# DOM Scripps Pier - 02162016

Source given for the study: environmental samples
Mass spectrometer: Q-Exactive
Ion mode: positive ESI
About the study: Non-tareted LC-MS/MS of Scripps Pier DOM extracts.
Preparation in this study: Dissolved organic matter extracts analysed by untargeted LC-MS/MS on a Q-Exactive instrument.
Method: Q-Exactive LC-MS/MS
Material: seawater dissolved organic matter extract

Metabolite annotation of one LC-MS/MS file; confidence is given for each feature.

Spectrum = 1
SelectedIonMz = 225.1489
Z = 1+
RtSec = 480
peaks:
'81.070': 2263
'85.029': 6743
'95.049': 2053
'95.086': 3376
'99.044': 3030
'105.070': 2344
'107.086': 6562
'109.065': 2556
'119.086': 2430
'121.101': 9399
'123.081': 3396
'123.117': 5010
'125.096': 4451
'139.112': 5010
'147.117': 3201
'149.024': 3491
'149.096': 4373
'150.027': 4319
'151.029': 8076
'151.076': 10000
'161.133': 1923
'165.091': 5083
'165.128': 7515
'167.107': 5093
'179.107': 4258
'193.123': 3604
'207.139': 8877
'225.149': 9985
Ion formula C13H21O3+; adduct and structure open.
Peaks:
  81.070 C6H9+
  85.029 C4H5O2+
  95.049 C6H7O+
  95.086 C7H11+
  99.044 C5H7O2+
  105.070 C8H9+
  107.086 C8H11+
  109.065 C7H9O+
  119.086 C9H11+
  121.101 C9H13+
  123.081 C8H11O+
  123.117 C9H15+
  125.096 C8H13O+
  139.112 C9H15O+ (C4H6O2 lost)
  147.117 C11H15+ (C2H6O3 lost)
  149.096 C10H13O+ (C3H8O2 lost)
  151.076 C9H11O2+ (C4H10O lost)
  161.133 C12H17+ (CH2O2 + H2O lost)
  165.091 C10H13O2+ (C3H8O lost)
  165.128 C11H17O+ (C2H4O2 lost)
  167.107 C10H15O2+ (C3H6O lost)
  179.107 C11H15O2+ (C2H6O lost)
  193.123 C12H17O2+ (CH4O lost)
  207.139 C13H19O2+ (H2O lost)
  225.149 C13H21O3+ (precursor)

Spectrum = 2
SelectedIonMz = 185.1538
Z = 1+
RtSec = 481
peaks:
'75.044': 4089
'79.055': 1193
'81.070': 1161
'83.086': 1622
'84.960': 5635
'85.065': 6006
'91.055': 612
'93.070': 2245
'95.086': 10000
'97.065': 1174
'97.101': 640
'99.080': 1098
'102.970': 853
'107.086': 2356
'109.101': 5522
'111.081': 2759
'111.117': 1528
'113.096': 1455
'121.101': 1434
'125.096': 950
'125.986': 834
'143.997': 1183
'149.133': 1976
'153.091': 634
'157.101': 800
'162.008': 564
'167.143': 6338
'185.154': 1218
C11H21O2+; most likely C11H20O2 as [M+H]+. No structure assigned.
Peaks:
  75.044 C3H7O2+
  79.055 C6H7+
  81.070 C6H9+
  83.086 C6H11+
  85.065 C5H9O+
  91.055 C7H7+ (C4H14O2 lost)
  93.070 C7H9+ (C4H12O2 lost)
  95.086 C7H11+ (C4H10O2 lost)
  97.065 C6H9O+ (C5H12O lost)
  97.101 C7H13+ (C4H8O2 lost)
  99.080 C6H11O+ (C5H10O lost)
  107.086 C8H11+ (C3H10O2 lost)
  109.101 C8H13+ (C3H8O2 lost)
  111.081 C7H11O+ (C4H10O lost)
  111.117 C8H15+ (C3H6O2 lost)
  113.096 C7H13O+ (C4H8O lost)
  121.101 C9H13+ (C2H8O2 lost)
  125.096 C8H13O+ (C3H8O lost)
  149.133 C11H17+ (2 H2O lost)
  167.143 C11H19O+ (H2O lost)
  185.154 C11H21O2+ (precursor)

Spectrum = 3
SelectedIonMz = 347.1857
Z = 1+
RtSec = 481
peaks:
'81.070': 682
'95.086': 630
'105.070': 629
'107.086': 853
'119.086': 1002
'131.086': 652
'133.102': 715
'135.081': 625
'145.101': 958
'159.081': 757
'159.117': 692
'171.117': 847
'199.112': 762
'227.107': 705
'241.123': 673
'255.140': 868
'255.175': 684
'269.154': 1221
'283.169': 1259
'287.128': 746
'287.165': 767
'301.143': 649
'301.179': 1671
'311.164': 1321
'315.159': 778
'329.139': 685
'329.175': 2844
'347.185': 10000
Ion formula C20H27O5+; adduct and structure open.
Peaks:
  81.070 C6H9+
  95.086 C7H11+
  105.070 C8H9+
  107.086 C8H11+
  119.086 C9H11+
  131.086 C10H11+
  133.102 C10H13+
  135.081 C9H11O+
  145.101 C11H13+
  159.081 C11H11O+
  159.117 C12H15+
  171.117 C13H15+
  199.112 C14H15O+
  227.107 C15H15O2+
  241.123 C16H17O2+
  255.175 C18H23O+ (C2H4O4 lost)
  269.154 C18H21O2+ (C2H6O3 lost)
  283.169 C19H23O2+ (CH2O2 + H2O lost)
  287.128 C17H19O4+ (C3H8O lost)
  287.165 C18H23O3+ (C2H4O2 lost)
  301.143 C18H21O4+ (C2H6O lost)
  301.179 C19H25O3+ (CH2O2 lost)
  311.164 C20H23O3+ (2 H2O lost)
  315.159 C19H23O4+ (CH4O lost)
  329.175 C20H25O4+ (H2O lost)
  347.185 C20H27O5+ (precursor)

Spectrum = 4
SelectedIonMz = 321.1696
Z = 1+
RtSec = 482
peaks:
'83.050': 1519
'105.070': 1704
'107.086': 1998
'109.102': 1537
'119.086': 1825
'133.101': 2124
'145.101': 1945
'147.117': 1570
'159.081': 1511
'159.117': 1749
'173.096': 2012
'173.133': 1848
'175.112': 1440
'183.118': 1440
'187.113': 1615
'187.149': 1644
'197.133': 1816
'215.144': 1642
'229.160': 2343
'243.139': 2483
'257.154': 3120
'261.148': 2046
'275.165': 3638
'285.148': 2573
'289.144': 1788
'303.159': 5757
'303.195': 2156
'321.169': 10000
C18H25O5+; most likely C18H24O5 as [M+H]+. No structure assigned.
Peaks:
  83.050 C5H7O+
  105.070 C8H9+
  107.086 C8H11+
  109.102 C8H13+
  119.086 C9H11+
  133.101 C10H13+
  145.101 C11H13+
  147.117 C11H15+
  159.081 C11H11O+
  159.117 C12H15+
  173.096 C12H13O+
  173.133 C13H17+
  175.112 C12H15O+
  183.118 C14H15+
  187.113 C13H15O+
  187.149 C14H19+
  197.133 C15H17+
  215.144 C15H19O+
  229.160 C16H21O+ (C2H4O4 lost)
  243.139 C16H19O2+ (C2H6O3 lost)
  257.154 C17H21O2+ (CH2O2 + H2O lost)
  261.148 C16H21O3+ (C2H4O2 lost)
  275.165 C17H23O3+ (CH2O2 lost)
  285.148 C18H21O3+ (2 H2O lost)
  289.144 C17H21O4+ (CH4O lost)
  303.159 C18H23O4+ (H2O lost)
  321.169 C18H25O5+ (precursor)

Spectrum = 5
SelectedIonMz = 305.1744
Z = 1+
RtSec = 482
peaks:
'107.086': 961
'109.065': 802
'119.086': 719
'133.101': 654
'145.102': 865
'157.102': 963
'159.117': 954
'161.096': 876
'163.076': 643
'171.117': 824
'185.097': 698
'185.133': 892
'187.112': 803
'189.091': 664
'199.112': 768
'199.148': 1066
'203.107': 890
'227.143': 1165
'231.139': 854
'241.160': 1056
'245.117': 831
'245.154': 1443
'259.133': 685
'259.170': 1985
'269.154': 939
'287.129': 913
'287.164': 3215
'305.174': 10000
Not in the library, but it fragments like parthenolide (C=C1C(=O)OC2C1CCC(C)=CCCC1(C)OC21) offset by +56.0262 = +C3H4O. Ion C18H25O4+, neutral C18H24O4. The scaffold is a hypothesis.
Peaks:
  107.086 C8H11+
  109.065 C7H9O+
  119.086 C9H11+
  133.101 C10H13+
  145.102 C11H13+
  157.102 C12H13+
  159.117 C12H15+
  161.096 C11H13O+
  171.117 C13H15+
  185.097 C13H13O+
  185.133 C14H17+
  187.112 C13H15O+
  189.091 C12H13O2+
  199.112 C14H15O+
  203.107 C13H15O2+
  227.143 C16H19O+ (C2H6O3 lost)
  231.139 C15H19O2+ (C3H6O2 lost)
  241.160 C17H21O+ (CH2O2 + H2O lost)
  245.154 C16H21O2+ (C2H4O2 lost)
  259.133 C16H19O3+ (C2H6O lost)
  259.170 C17H23O2+ (CH2O2 lost)
  269.154 C18H21O2+ (2 H2O lost)
  287.164 C18H23O3+ (H2O lost)
  305.174 C18H25O4+ (precursor)

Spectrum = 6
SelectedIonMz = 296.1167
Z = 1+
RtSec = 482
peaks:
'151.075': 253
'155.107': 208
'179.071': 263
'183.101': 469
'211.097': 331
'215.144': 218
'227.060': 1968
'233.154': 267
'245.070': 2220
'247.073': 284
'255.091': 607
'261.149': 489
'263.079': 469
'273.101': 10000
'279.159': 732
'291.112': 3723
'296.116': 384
Not annotated.

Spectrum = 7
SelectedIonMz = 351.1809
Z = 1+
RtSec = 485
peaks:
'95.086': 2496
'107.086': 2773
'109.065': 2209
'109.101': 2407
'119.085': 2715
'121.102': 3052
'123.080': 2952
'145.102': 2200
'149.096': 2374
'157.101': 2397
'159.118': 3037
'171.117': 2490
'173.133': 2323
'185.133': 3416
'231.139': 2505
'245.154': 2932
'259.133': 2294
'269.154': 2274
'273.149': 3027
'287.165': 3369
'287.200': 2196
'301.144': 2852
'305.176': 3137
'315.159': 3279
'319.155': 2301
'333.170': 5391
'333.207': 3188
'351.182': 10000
C19H27O6+; most likely C19H26O6 as [M+H]+. No structure assigned.
Peaks:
  95.086 C7H11+
  107.086 C8H11+
  109.065 C7H9O+
  109.101 C8H13+
  119.085 C9H11+
  121.102 C9H13+
  123.080 C8H11O+
  145.102 C11H13+
  149.096 C10H13O+
  157.101 C12H13+
  159.118 C12H15+
  171.117 C13H15+
  173.133 C13H17+
  185.133 C14H17+
  231.139 C15H19O2+
  245.154 C16H21O2+
  259.133 C16H19O3+ (C3H8O3 lost)
  269.154 C18H21O2+ (CH6O4 lost)
  273.149 C17H21O3+ (C2H6O3 lost)
  287.165 C18H23O3+ (CH2O2 + H2O lost)
  301.144 C18H21O4+ (CH6O2 lost)
  305.176 C18H25O4+ (CH2O2 lost)
  315.159 C19H23O4+ (2 H2O lost)
  319.155 C18H23O5+ (CH4O lost)
  333.170 C19H25O5+ (H2O lost)
  351.182 C19H27O6+ (precursor)

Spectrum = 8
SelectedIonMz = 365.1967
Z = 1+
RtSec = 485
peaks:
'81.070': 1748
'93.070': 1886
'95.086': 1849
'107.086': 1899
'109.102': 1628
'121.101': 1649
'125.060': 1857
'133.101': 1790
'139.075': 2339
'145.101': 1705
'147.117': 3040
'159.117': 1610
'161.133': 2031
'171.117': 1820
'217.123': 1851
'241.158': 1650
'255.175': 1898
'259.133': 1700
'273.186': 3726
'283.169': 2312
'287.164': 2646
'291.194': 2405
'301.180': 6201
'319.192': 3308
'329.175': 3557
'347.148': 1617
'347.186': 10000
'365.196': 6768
Ion formula C20H29O6+; adduct and structure open.
Peaks:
  81.070 C6H9+
  93.070 C7H9+
  95.086 C7H11+
  107.086 C8H11+
  109.102 C8H13+
  121.101 C9H13+
  125.060 C7H9O2+
  133.101 C10H13+
  139.075 C8H11O2+
  145.101 C11H13+
  147.117 C11H15+
  159.117 C12H15+
  161.133 C12H17+
  171.117 C13H15+
  217.123 C14H17O2+
  255.175 C18H23O+
  259.133 C16H19O3+
  273.186 C18H25O2+ (C2H4O4 lost)
  283.169 C19H23O2+ (CH6O4 lost)
  287.164 C18H23O3+ (C2H6O3 lost)
  301.180 C19H25O3+ (CH2O2 + H2O lost)
  319.192 C19H27O4+ (CH2O2 lost)
  329.175 C20H25O4+ (2 H2O lost)
  347.186 C20H27O5+ (H2O lost)
  365.196 C20H29O6+ (precursor)

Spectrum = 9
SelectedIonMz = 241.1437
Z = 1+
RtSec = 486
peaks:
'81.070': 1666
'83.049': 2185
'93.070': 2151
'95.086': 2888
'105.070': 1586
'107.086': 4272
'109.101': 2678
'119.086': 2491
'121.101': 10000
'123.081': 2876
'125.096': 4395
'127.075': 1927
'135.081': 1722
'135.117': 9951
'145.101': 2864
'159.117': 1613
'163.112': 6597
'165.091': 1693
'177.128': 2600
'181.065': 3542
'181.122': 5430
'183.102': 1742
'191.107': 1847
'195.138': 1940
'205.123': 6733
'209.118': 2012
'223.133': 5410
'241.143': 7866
C13H21O4+; most likely C13H20O4 as [M+H]+. No structure assigned.
Peaks:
  81.070 C6H9+
  83.049 C5H7O+
  93.070 C7H9+
  95.086 C7H11+
  105.070 C8H9+
  107.086 C8H11+
  109.101 C8H13+
  119.086 C9H11+
  121.101 C9H13+
  123.081 C8H11O+
  125.096 C8H13O+
  127.075 C7H11O2+
  135.081 C9H11O+
  135.117 C10H15+
  145.101 C11H13+ (C2H8O4 lost)
  159.117 C12H15+ (CH6O4 lost)
  163.112 C11H15O+ (C2H6O3 lost)
  165.091 C10H13O2+ (C3H8O2 lost)
  177.128 C12H17O+ (CH2O2 + H2O lost)
  181.122 C11H17O2+ (C2H4O2 lost)
  183.102 C10H15O3+ (C3H6O lost)
  191.107 C12H15O2+ (CH6O2 lost)
  195.138 C12H19O2+ (CH2O2 lost)
  205.123 C13H17O2+ (2 H2O lost)
  209.118 C12H17O3+ (CH4O lost)
  223.133 C13H19O3+ (H2O lost)
  241.143 C13H21O4+ (precursor)

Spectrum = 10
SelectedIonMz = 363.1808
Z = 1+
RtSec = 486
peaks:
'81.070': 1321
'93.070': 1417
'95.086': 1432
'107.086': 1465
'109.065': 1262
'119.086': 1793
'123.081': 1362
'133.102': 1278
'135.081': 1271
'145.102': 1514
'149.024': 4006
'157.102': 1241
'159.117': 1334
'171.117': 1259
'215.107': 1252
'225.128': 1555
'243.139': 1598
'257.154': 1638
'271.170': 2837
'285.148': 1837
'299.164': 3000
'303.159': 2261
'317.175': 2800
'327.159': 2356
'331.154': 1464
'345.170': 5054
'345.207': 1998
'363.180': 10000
C20H27O6+; most likely C20H26O6 as [M+H]+. No structure assigned.
Peaks:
  81.070 C6H9+
  93.070 C7H9+
  95.086 C7H11+
  107.086 C8H11+
  109.065 C7H9O+
  119.086 C9H11+
  123.081 C8H11O+
  133.102 C10H13+
  135.081 C9H11O+
  145.102 C11H13+
  149.024 C8H5O3+
  157.102 C12H13+
  159.117 C12H15+
  171.117 C13H15+
  215.107 C14H15O2+
  225.128 C16H17O+
  257.154 C17H21O2+
  271.170 C18H23O2+ (C2H4O4 lost)
  285.148 C18H21O3+ (C2H6O3 lost)
  299.164 C19H23O3+ (CH2O2 + H2O lost)
  303.159 C18H23O4+ (C2H4O2 lost)
  317.175 C19H25O4+ (CH2O2 lost)
  327.159 C20H23O4+ (2 H2O lost)
  331.154 C19H23O5+ (CH4O lost)
  345.170 C20H25O5+ (H2O lost)
  363.180 C20H27O6+ (precursor)

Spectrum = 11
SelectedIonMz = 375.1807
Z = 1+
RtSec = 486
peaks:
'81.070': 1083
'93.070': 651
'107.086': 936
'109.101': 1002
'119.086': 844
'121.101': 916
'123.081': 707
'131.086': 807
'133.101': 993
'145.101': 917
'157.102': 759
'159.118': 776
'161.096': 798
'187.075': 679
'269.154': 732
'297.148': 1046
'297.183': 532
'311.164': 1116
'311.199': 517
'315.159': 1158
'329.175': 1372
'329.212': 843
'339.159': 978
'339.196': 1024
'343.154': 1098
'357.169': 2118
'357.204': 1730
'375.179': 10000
Ion formula C21H27O6+; adduct and structure open.
Peaks:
  81.070 C6H9+
  93.070 C7H9+
  107.086 C8H11+
  109.101 C8H13+
  119.086 C9H11+
  121.101 C9H13+
  123.081 C8H11O+
  131.086 C10H11+
  133.101 C10H13+
  145.101 C11H13+
  157.102 C12H13+
  159.118 C12H15+
  161.096 C11H13O+
  187.075 C12H11O2+
  269.154 C18H21O2+
  297.148 C19H21O3+ (C2H6O3 lost)
  311.164 C20H23O3+ (CH2O2 + H2O lost)
  315.159 C19H23O4+ (C2H4O2 lost)
  329.175 C20H25O4+ (CH2O2 lost)
  339.159 C21H23O4+ (2 H2O lost)
  343.154 C20H23O5+ (CH4O lost)
  357.169 C21H25O5+ (H2O lost)
  375.179 C21H27O6+ (precursor)

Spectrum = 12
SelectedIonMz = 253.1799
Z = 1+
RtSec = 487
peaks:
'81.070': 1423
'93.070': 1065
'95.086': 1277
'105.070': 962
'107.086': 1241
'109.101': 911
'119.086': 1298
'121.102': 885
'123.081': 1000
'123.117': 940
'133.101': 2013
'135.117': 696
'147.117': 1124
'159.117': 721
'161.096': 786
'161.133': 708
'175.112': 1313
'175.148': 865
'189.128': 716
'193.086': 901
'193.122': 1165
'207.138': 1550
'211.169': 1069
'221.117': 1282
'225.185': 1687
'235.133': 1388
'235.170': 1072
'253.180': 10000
Level 3: related to the [M+H-2H2O]+ ion of 5-hydroxyculmorin, CC1(C)C(O)CCC2(C)C3C(O)CC2(C)C(O)C31, with +H2O2 (+34.0055 Da). Ion formula C15H25O3+. The link is tentative.
Peaks:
  81.070 C6H9+
  93.070 C7H9+
  95.086 C7H11+
  105.070 C8H9+
  107.086 C8H11+
  109.101 C8H13+
  119.086 C9H11+
  121.102 C9H13+
  123.081 C8H11O+
  123.117 C9H15+
  133.101 C10H13+
  135.117 C10H15+
  147.117 C11H15+
  159.117 C12H15+ (C3H10O3 lost)
  161.133 C12H17+ (C3H8O3 lost)
  175.148 C13H19+ (C2H6O3 lost)
  193.122 C12H17O2+ (C3H8O lost)
  207.138 C13H19O2+ (C2H6O lost)
  211.169 C13H23O2+ (C2H2O lost)
  225.185 C14H25O2+ (CO lost)
  235.170 C15H23O2+ (H2O lost)
  253.180 C15H25O3+ (precursor)

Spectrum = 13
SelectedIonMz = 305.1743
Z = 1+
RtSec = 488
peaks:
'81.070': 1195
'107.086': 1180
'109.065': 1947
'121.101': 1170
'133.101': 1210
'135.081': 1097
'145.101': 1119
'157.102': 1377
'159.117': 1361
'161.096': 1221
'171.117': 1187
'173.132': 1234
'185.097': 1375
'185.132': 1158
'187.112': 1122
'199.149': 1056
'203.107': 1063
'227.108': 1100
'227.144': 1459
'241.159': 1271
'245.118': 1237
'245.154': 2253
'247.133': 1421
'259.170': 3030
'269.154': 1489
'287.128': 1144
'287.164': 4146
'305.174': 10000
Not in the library, but it fragments like parthenolide (C=C1C(=O)OC2C1CCC(C)=CCCC1(C)OC21) offset by +56.0262 = +C3H4O. Formula C18H24O4, [M+H]+. The link is tentative. Co-elutes with 7, which gives this ion as a fragment: possibly formed in the source.
Peaks:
  81.070 C6H9+
  107.086 C8H11+
  109.065 C7H9O+
  121.101 C9H13+
  133.101 C10H13+
  135.081 C9H11O+
  145.101 C11H13+
  157.102 C12H13+
  159.117 C12H15+
  161.096 C11H13O+
  171.117 C13H15+
  185.097 C13H13O+
  185.132 C14H17+
  187.112 C13H15O+
  203.107 C13H15O2+
  227.144 C16H19O+ (C2H6O3 lost)
  241.159 C17H21O+ (CH2O2 + H2O lost)
  245.118 C15H17O3+ (C3H8O lost)
  245.154 C16H21O2+ (C2H4O2 lost)
  247.133 C15H19O3+ (C3H6O lost)
  259.170 C17H23O2+ (CH2O2 lost)
  269.154 C18H21O2+ (2 H2O lost)
  287.164 C18H23O3+ (H2O lost)
  305.174 C18H25O4+ (precursor)

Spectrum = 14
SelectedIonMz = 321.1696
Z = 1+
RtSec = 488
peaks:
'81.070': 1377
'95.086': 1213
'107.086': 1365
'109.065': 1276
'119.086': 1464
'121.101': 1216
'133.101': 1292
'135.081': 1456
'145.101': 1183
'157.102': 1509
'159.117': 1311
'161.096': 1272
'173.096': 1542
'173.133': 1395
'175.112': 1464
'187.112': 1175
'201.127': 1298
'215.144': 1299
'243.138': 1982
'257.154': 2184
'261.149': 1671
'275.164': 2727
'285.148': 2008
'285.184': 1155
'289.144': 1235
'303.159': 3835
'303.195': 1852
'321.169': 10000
C18H25O5+; most likely C18H24O5 as [M+H]+. No structure assigned.
Peaks:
  81.070 C6H9+
  95.086 C7H11+
  107.086 C8H11+
  109.065 C7H9O+
  119.086 C9H11+
  121.101 C9H13+
  133.101 C10H13+
  135.081 C9H11O+
  145.101 C11H13+
  157.102 C12H13+
  159.117 C12H15+
  161.096 C11H13O+
  173.096 C12H13O+
  173.133 C13H17+
  175.112 C12H15O+
  187.112 C13H15O+
  201.127 C14H17O+
  215.144 C15H19O+
  243.138 C16H19O2+ (C2H6O3 lost)
  257.154 C17H21O2+ (CH2O2 + H2O lost)
  261.149 C16H21O3+ (C2H4O2 lost)
  275.164 C17H23O3+ (CH2O2 lost)
  285.148 C18H21O3+ (2 H2O lost)
  289.144 C17H21O4+ (CH4O lost)
  303.159 C18H23O4+ (H2O lost)
  321.169 C18H25O5+ (precursor)

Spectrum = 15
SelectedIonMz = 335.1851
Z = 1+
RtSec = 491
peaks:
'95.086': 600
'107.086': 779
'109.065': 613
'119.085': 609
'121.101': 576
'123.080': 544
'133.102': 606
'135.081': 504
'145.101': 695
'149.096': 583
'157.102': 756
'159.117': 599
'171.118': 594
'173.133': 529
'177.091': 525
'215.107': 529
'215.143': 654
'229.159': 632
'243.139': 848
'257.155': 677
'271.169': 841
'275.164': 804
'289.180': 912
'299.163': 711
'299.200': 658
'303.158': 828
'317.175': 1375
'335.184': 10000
Unassigned.

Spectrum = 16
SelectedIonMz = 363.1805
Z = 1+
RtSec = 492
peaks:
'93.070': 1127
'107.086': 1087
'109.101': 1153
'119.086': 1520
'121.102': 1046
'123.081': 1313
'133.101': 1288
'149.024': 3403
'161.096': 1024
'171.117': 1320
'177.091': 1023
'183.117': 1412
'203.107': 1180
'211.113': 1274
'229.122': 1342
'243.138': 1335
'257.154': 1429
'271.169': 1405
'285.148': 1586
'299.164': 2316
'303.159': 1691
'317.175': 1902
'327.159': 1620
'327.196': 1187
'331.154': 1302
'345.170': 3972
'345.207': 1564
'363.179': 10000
C20H27O6+; most likely C20H26O6 as [M+H]+. No structure assigned.
Peaks:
  93.070 C7H9+
  107.086 C8H11+
  109.101 C8H13+
  119.086 C9H11+
  121.102 C9H13+
  123.081 C8H11O+
  133.101 C10H13+
  149.024 C8H5O3+
  161.096 C11H13O+
  171.117 C13H15+
  177.091 C11H13O2+
  183.117 C14H15+
  203.107 C13H15O2+
  211.113 C15H15O+
  229.122 C15H17O2+
  243.138 C16H19O2+
  257.154 C17H21O2+
  271.169 C18H23O2+ (C2H4O4 lost)
  285.148 C18H21O3+ (C2H6O3 lost)
  299.164 C19H23O3+ (CH2O2 + H2O lost)
  303.159 C18H23O4+ (C2H4O2 lost)
  317.175 C19H25O4+ (CH2O2 lost)
  327.159 C20H23O4+ (2 H2O lost)
  331.154 C19H23O5+ (CH4O lost)
  345.170 C20H25O5+ (H2O lost)
  363.179 C20H27O6+ (precursor)

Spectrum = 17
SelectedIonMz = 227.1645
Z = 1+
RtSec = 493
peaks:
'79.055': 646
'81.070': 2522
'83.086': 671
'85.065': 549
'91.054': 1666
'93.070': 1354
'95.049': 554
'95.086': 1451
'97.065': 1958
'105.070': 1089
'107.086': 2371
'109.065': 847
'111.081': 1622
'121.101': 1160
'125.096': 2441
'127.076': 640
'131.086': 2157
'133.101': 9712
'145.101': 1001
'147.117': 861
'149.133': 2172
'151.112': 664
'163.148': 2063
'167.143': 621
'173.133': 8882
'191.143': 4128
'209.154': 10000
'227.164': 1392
Ion formula C13H23O3+; adduct and structure open.
Peaks:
  79.055 C6H7+
  81.070 C6H9+
  83.086 C6H11+
  85.065 C5H9O+
  91.054 C7H7+
  93.070 C7H9+
  95.049 C6H7O+
  95.086 C7H11+
  97.065 C6H9O+
  105.070 C8H9+
  107.086 C8H11+
  109.065 C7H9O+
  111.081 C7H11O+
  121.101 C9H13+
  125.096 C8H13O+
  127.076 C7H11O2+
  131.086 C10H11+ (C3H12O3 lost)
  133.101 C10H13+ (C3H10O3 lost)
  145.101 C11H13+ (C2H10O3 lost)
  147.117 C11H15+ (C2H8O3 lost)
  149.133 C11H17+ (C2H6O3 lost)
  151.112 C10H15O+ (C3H8O2 lost)
  163.148 C12H19+ (CH2O2 + H2O lost)
  167.143 C11H19O+ (C2H4O2 lost)
  173.133 C13H17+ (3 H2O lost)
  191.143 C13H19O+ (2 H2O lost)
  209.154 C13H21O2+ (H2O lost)
  227.164 C13H23O3+ (precursor)

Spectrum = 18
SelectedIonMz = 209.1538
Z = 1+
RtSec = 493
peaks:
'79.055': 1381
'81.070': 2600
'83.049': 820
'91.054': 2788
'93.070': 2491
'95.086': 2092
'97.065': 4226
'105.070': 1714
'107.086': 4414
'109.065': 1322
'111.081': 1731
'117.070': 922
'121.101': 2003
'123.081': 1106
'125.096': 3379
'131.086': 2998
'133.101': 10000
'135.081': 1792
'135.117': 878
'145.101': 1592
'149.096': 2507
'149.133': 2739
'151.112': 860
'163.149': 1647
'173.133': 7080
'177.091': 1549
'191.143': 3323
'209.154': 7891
Ion formula C13H21O2+; adduct and structure open. May be an in-source fragment.
Peaks:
  79.055 C6H7+
  81.070 C6H9+
  83.049 C5H7O+
  91.054 C7H7+
  93.070 C7H9+
  95.086 C7H11+
  97.065 C6H9O+
  105.070 C8H9+
  107.086 C8H11+
  109.065 C7H9O+
  111.081 C7H11O+ (C6H10O lost)
  121.101 C9H13+ (C4H8O2 lost)
  123.081 C8H11O+ (C5H10O lost)
  125.096 C8H13O+ (C5H8O lost)
  131.086 C10H11+ (C3H10O2 lost)
  133.101 C10H13+ (C3H8O2 lost)
  135.081 C9H11O+ (C4H10O lost)
  135.117 C10H15+ (C3H6O2 lost)
  145.101 C11H13+ (C2H8O2 lost)
  149.096 C10H13O+ (C3H8O lost)
  149.133 C11H17+ (C2H4O2 lost)
  151.112 C10H15O+ (C3H6O lost)
  163.149 C12H19+ (CH2O2 lost)
  173.133 C13H17+ (2 H2O lost)
  191.143 C13H19O+ (H2O lost)
  209.154 C13H21O2+ (precursor)

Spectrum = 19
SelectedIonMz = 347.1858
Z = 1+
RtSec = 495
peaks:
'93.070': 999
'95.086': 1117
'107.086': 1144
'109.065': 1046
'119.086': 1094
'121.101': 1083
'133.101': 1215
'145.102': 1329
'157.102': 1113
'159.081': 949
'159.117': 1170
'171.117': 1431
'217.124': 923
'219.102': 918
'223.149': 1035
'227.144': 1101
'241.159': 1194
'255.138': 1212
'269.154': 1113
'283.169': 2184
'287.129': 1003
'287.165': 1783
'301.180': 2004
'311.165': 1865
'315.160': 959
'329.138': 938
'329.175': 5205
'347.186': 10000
Ion formula C20H27O5+; adduct and structure open.
Peaks:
  93.070 C7H9+
  95.086 C7H11+
  107.086 C8H11+
  109.065 C7H9O+
  119.086 C9H11+
  121.101 C9H13+
  133.101 C10H13+
  145.102 C11H13+
  157.102 C12H13+
  159.081 C11H11O+
  159.117 C12H15+
  171.117 C13H15+
  219.102 C13H15O3+
  223.149 C17H19+
  227.144 C16H19O+
  241.159 C17H21O+
  255.138 C17H19O2+ (C3H8O3 lost)
  269.154 C18H21O2+ (C2H6O3 lost)
  283.169 C19H23O2+ (CH2O2 + H2O lost)
  287.129 C17H19O4+ (C3H8O lost)
  287.165 C18H23O3+ (C2H4O2 lost)
  301.180 C19H25O3+ (CH2O2 lost)
  311.165 C20H23O3+ (2 H2O lost)
  315.160 C19H23O4+ (CH4O lost)
  329.175 C20H25O4+ (H2O lost)
  347.186 C20H27O5+ (precursor)

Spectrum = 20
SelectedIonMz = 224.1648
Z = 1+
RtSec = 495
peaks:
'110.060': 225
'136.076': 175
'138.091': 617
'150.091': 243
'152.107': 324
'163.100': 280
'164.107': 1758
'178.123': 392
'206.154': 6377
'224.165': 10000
C13H22NO2+; most likely C13H21NO2 as [M+H]+. No structure assigned.
Peaks:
  138.091 C8H12NO+ (C5H10O lost)
  152.107 C9H14NO+ (C4H8O lost)
  164.107 C10H14NO+ (C3H8O lost)
  178.123 C11H16NO+ (C2H6O lost)
  206.154 C13H20NO+ (H2O lost)
  224.165 C13H22NO2+ (precursor)

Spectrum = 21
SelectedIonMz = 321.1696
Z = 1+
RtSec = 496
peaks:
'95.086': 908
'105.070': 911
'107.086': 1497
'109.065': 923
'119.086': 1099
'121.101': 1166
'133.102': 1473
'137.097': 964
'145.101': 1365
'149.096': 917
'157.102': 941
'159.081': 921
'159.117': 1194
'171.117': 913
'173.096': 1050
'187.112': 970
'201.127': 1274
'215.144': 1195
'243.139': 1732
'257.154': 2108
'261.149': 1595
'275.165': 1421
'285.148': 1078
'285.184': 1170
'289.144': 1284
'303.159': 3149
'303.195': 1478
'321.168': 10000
C18H25O5+; most likely C18H24O5 as [M+H]+. No structure assigned.
Peaks:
  95.086 C7H11+
  105.070 C8H9+
  107.086 C8H11+
  109.065 C7H9O+
  119.086 C9H11+
  121.101 C9H13+
  133.102 C10H13+
  137.097 C9H13O+
  145.101 C11H13+
  149.096 C10H13O+
  157.102 C12H13+
  159.081 C11H11O+
  159.117 C12H15+
  171.117 C13H15+
  173.096 C12H13O+
  187.112 C13H15O+
  201.127 C14H17O+
  215.144 C15H19O+
  243.139 C16H19O2+ (C2H6O3 lost)
  257.154 C17H21O2+ (CH2O2 + H2O lost)
  261.149 C16H21O3+ (C2H4O2 lost)
  275.165 C17H23O3+ (CH2O2 lost)
  285.148 C18H21O3+ (2 H2O lost)
  289.144 C17H21O4+ (CH4O lost)
  303.159 C18H23O4+ (H2O lost)
  321.168 C18H25O5+ (precursor)

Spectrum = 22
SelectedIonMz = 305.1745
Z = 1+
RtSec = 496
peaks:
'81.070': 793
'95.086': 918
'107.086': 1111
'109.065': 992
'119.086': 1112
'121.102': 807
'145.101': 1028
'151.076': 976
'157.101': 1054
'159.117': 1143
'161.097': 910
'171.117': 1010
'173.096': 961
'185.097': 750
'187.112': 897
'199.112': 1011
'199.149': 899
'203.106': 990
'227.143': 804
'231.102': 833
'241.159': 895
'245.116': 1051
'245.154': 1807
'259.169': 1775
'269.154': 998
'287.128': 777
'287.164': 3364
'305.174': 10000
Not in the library, but it fragments like parthenolide (C=C1C(=O)OC2C1CCC(C)=CCCC1(C)OC21) offset by +56.0262 = +C3H4O. Ion C18H25O4+, neutral C18H24O4. Treat the relationship as a lead only.
Peaks:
  81.070 C6H9+
  95.086 C7H11+
  107.086 C8H11+
  109.065 C7H9O+
  119.086 C9H11+
  121.102 C9H13+
  145.101 C11H13+
  151.076 C9H11O2+
  157.101 C12H13+
  159.117 C12H15+
  161.097 C11H13O+
  171.117 C13H15+
  173.096 C12H13O+
  185.097 C13H13O+
  187.112 C13H15O+
  199.112 C14H15O+
  203.106 C13H15O2+
  227.143 C16H19O+ (C2H6O3 lost)
  231.102 C14H15O3+ (C4H10O lost)
  241.159 C17H21O+ (CH2O2 + H2O lost)
  245.154 C16H21O2+ (C2H4O2 lost)
  259.169 C17H23O2+ (CH2O2 lost)
  269.154 C18H21O2+ (2 H2O lost)
  287.164 C18H23O3+ (H2O lost)
  305.174 C18H25O4+ (precursor)
